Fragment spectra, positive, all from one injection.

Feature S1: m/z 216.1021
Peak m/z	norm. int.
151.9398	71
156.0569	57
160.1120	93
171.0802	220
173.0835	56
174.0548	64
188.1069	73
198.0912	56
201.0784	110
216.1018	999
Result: The ion is C13H14NO2+. (p = 0.99). RT = 6.1 min.
Assigned peaks: 156.0569 = C11H8O+• | 160.1120 = C11H14N+ (loss of C2O2) | 171.0802 = C12H11O+ (loss of CH3NO) | 174.0548 = C10H8NO2+ (loss of C3H6) | 188.1069 = C12H14NO+ (loss of CO) | 198.0912 = C13H12NO+ (loss of H2O) | 201.0784 = C12H11NO2+• | 216.1018 = precursor

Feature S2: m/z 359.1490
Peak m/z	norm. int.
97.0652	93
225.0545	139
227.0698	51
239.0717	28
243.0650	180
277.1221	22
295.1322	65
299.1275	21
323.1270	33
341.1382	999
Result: Ion C20H23O6+, likely [M+H]+ of C20H22O6; structure open. (p = 0.97). RT = 5.8 min.
Assigned peaks: 97.0652 = C6H9O+ | 225.0545 = C14H9O3+ | 227.0698 = C14H11O3+ | 243.0650 = C14H11O4+ | 295.1322 = C19H19O3+ (loss of CH2O2 + H2O) | 341.1382 = C20H21O5+ (loss of H2O)

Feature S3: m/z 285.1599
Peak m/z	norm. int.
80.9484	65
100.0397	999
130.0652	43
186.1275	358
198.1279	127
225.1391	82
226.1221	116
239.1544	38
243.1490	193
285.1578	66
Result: Ion C17H21N2O2+, likely [M+H]+ of C17H20N2O2; structure open. (p = 0.89). RT = 5.8 min.
Assigned peaks: 100.0397 = C4H6NO2+ | 130.0652 = C9H8N+ | 186.1275 = C13H16N+ (loss of C4H5NO2) | 198.1279 = C14H16N+ (loss of C3H5NO2) | 225.1391 = C15H17N2+ (loss of C2H4O2) | 226.1221 = C15H16NO+ (loss of C2H5NO) | 243.1490 = C15H19N2O+ (loss of C2H2O) | 285.1578 = precursor

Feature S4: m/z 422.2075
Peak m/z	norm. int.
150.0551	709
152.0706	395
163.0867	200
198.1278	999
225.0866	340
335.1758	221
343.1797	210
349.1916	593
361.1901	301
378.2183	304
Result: Ion C24H28N3O4+, likely [M+H]+ of C24H27N3O4; structure open. (p = 0.93). RT = 4.7 min.
Assigned peaks: 150.0551 = C8H8NO2+ | 152.0706 = C8H10NO2+ | 163.0867 = C9H11N2O+ | 198.1278 = C14H16N+ | 225.0866 = C10H13N2O4+ | 335.1758 = C21H23N2O2+ (loss of C3H5NO2) | 343.1797 = C23H23N2O+ (loss of CH5NO3) | 349.1916 = C22H25N2O2+ (loss of C2H3NO2) | 361.1901 = C23H25N2O2+ (loss of CH3NO2) | 378.2183 = C23H28N3O2+ (loss of CO2)

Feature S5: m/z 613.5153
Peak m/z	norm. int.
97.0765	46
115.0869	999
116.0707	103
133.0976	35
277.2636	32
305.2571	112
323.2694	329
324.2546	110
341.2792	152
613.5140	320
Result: Ion C35H69N2O6+, likely [M+H]+ of C35H68N2O6; structure open. Likely class: Carboxylic acids and derivatives. (p = 0.98). RT = 6.6 min.
Possible structures for C35H68N2O6 [M+H]+ (probability): CCCCCCCCCCCCCC(O)CC(=O)OC(CCCCCCCCCCC)CC(=O)NC(CCCN)C(=O)O (in silico): 0.20 | none of these: 0.80
Assigned peaks: 97.0765 = C5H9N2+ | 115.0869 = C5H11N2O+ | 116.0707 = C5H10NO2+ | 323.2694 = C19H35N2O2+ | 324.2546 = C19H34NO3+ | 341.2792 = C19H37N2O3+ | 613.5140 = precursor

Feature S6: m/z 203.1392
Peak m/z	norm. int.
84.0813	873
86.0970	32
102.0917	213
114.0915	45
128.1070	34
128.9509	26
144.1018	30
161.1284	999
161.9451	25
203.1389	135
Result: Ion C9H19N2O3+, likely [M+H]+ of C9H18N2O3; structure open. (p = 0.91). RT = 2.3 min.
Possible structures for C9H18N2O3 [M+H]+ (probability): CC(=O)NCCCCCN(O)C(C)=O (in silico): 0.21 | none of these: 0.79
Assigned peaks: 84.0813 = C5H10N+ | 102.0917 = C5H12NO+ | 114.0915 = C6H12NO+ (loss of C3H7NO2) | 161.1284 = C7H17N2O2+ (loss of C2H2O) | 203.1389 = precursor

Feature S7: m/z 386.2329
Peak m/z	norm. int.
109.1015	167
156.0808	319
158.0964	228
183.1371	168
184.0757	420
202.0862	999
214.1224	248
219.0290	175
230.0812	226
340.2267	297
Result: Ion C23H32NO4+; neutral C23H31NO4, RDBE 9; structure open. RT = 6.5 min.
Assigned peaks: 109.1015 = C8H13+ | 156.0808 = C11H10N+ | 158.0964 = C11H12N+ | 184.0757 = C12H10NO+ | 202.0862 = C12H12NO2+ | 214.1224 = C14H16NO+ | 230.0812 = C13H12NO3+ | 340.2267 = C22H30NO2+ (loss of CH2O2)

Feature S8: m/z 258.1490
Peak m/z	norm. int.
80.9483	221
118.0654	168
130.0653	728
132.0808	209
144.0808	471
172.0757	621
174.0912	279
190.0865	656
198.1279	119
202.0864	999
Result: Ion C16H20NO2+, likely [M+H]+ of C16H19NO2; structure open. Likely class: Indoles and derivatives. (p = 0.94). RT = 6.7 min.
Possible structures for C16H19NO2 [M+H]+ (probability): CC(C)=CCOC(=O)CCc1c[nH]c2ccccc12 (in silico): 0.11 | [(E)-pent-2-enyl] 3-(1H-indol-3-yl)propanoate, CCC=CCOC(=O)CCc1c[nH]c2ccccc12: 0.06 | C=CC(C)(C)c1[nH]c2ccccc2c1CC(=O)CO: 0.05 | C=CC(C)(C)OC(=O)CCc1c[nH]c2ccccc12 (in silico): 0.03 | none of these: 0.75
Assigned peaks: 118.0654 = C8H8N+ | 130.0653 = C9H8N+ | 132.0808 = C9H10N+ | 144.0808 = C10H10N+ | 172.0757 = C11H10NO+ (loss of C5H10O) | 174.0912 = C11H12NO+ (loss of C5H8O) | 190.0865 = C11H12NO2+ (loss of C5H8) | 198.1279 = C14H16N+ (loss of C2H4O2) | 202.0864 = C12H12NO2+ (loss of C4H8)

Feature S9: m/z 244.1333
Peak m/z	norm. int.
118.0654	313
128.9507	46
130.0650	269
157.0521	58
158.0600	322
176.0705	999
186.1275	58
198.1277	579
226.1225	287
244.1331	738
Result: Ion C15H18NO2+, likely [M+H]+ of C15H17NO2; structure open. Likely class: Indoles and derivatives. (p = 0.98). RT = 6.0 min.
Assigned peaks: 118.0654 = C8H8N+ | 130.0650 = C9H8N+ | 158.0600 = C10H8NO+ (loss of C5H10O) | 176.0705 = C10H10NO2+ (loss of C5H8) | 186.1275 = C13H16N+ (loss of C2H2O2) | 198.1277 = C14H16N+ (loss of CH2O2) | 226.1225 = C15H16NO+ (loss of H2O) | 244.1331 = precursor

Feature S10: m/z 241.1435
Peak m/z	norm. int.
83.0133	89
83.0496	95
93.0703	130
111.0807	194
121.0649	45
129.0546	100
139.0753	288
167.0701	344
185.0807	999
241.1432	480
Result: The ion is C13H21O4+. (p = 1.00). RT = 5.4 min.
Assigned peaks: 83.0133 = C4H3O2+ | 83.0496 = C5H7O+ | 93.0703 = C7H9+ | 111.0807 = C7H11O+ | 121.0649 = C8H9O+ | 129.0546 = C6H9O3+ | 139.0753 = C8H11O2+ | 167.0701 = C9H11O3+ (loss of C4H10O) | 185.0807 = C9H13O4+ (loss of C4H8) | 241.1432 = precursor

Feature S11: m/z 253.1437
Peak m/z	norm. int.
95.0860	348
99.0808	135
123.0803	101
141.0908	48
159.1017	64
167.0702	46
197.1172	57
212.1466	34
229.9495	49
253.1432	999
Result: Ion C14H21O4+, likely [M+H]+ of C14H20O4; structure open. (p = 0.88). RT = 4.8 min.
Assigned peaks: 95.0860 = C7H11+ | 99.0808 = C6H11O+ | 123.0803 = C8H11O+ | 141.0908 = C8H13O2+ | 159.1017 = C8H15O3+ (loss of C6H6O) | 167.0702 = C9H11O3+ (loss of C5H10O) | 197.1172 = C11H17O3+ (loss of C3H4O) | 253.1432 = precursor

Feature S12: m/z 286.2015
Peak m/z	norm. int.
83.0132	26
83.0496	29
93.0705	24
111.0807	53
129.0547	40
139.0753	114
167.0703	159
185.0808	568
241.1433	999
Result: The ion is C15H28NO4+. (p = 1.00). RT = 5.4 min.
Assigned peaks: 111.0807 = C7H11O+ | 139.0753 = C8H11O2+ | 185.0808 = C9H13O4+ | 241.1433 = C13H21O4+ (loss of C2H7N)

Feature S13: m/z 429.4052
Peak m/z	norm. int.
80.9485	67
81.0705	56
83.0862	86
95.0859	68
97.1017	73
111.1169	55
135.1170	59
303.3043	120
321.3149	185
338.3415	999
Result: The ion is C25H53N2O3+. (p = 0.97). RT = 7.4 min.
Assigned peaks: 81.0705 = C6H9+ | 83.0862 = C6H11+ | 95.0859 = C7H11+ | 97.1017 = C7H13+ | 111.1169 = C8H15+ | 135.1170 = C10H15+ | 303.3043 = C22H39+ | 321.3149 = C22H41O+ | 338.3415 = C22H44NO+ (loss of C3H9NO2)

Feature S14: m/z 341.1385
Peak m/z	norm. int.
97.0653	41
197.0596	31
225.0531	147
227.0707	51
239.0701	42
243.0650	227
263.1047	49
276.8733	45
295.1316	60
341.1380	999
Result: The ion is C20H21O5+. This ion alone may not settle the call. (p = 0.98). RT = 5.8 min.
Assigned peaks: 97.0653 = C6H9O+ | 197.0596 = C13H9O2+ | 227.0707 = C14H11O3+ | 239.0701 = C15H11O3+ | 243.0650 = C14H11O4+ (loss of C6H10O) | 341.1380 = precursor

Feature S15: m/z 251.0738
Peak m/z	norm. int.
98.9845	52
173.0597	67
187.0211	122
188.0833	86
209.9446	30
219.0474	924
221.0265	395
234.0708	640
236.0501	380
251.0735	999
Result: The ion is C13H15O3S+. (p = 0.98). RT = 5.6 min.
Assigned peaks: 173.0597 = C11H9O2+ (loss of C2H6OS) | 187.0211 = C11H7OS+ (loss of C2H8O2) | 219.0474 = C12H11O2S+ (loss of CH4O) | 221.0265 = C11H9O3S+ (loss of C2H6) | 234.0708 = C13H14O2S+• | 236.0501 = C12H12O3S+• | 251.0735 = precursor

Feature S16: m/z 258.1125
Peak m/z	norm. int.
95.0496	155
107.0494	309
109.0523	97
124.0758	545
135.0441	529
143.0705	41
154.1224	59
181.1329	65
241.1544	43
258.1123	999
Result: Ion C15H16NO3+, likely [M+H]+ of C15H15NO3; structure open. (p = 0.97). RT = 4.8 min.
Assigned peaks: 95.0496 = C6H7O+ | 107.0494 = C7H7O+ | 124.0758 = C7H10NO+ | 135.0441 = C8H7O2+ | 143.0705 = C7H11O3+ | 258.1123 = precursor

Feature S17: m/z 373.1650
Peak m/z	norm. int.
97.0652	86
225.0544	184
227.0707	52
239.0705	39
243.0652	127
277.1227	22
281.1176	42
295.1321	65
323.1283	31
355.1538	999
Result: The ion is C21H25O6+. (p = 0.95). RT = 6.3 min.
Assigned peaks: 97.0652 = C6H9O+ | 225.0544 = C14H9O3+ | 227.0707 = C14H11O3+ | 243.0652 = C14H11O4+ | 281.1176 = C18H17O3+ (loss of C3H8O3) | 295.1321 = C19H19O3+ (loss of C2H6O3) | 355.1538 = C21H23O5+ (loss of H2O)

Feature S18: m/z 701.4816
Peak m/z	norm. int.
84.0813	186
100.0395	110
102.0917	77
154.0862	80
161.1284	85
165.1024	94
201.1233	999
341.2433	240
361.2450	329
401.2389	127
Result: Ion C34H65N6O9+, likely [M+H]+ of C34H64N6O9; structure open. Likely class: Fatty Acyls. (p = 0.98). RT = 5.5 min.
Possible structures for C34H64N6O9 [M+H]+ (probability): CCC(C)CCCCC(=O)N(O)CCCCCNC(=O)CCC(=O)N(O)CCCCCNC(=O)CCC(=O)N(O)CCCCCNC(C)=O (in silico): 0.11 | CCCCCCCCC(=O)N(O)CCCCCNC(=O)CCC(=O)N(O)CCCCCNC(=O)CCC(=O)N(O)CCCCCNC(C)=O (in silico): 0.03 | none of these: 0.86
Assigned peaks: 84.0813 = C5H10N+ | 100.0395 = C4H6NO2+ | 102.0917 = C5H12NO+ | 154.0862 = C8H12NO2+ | 161.1284 = C7H17N2O2+ | 165.1024 = C9H13N2O+ | 201.1233 = C9H17N2O3+ | 341.2433 = C18H33N2O4+ | 361.2450 = C16H33N4O5+ | 401.2389 = C18H33N4O6+

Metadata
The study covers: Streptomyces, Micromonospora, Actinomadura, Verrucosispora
Mass spectrometer: Q Exactive
Sample: strain: PTE-074; method: Q Exactive, C18, positive mode; time: 7 days; medium: medium A1; material: bacterial culture crude extract; extract: ethyl acetate
Title: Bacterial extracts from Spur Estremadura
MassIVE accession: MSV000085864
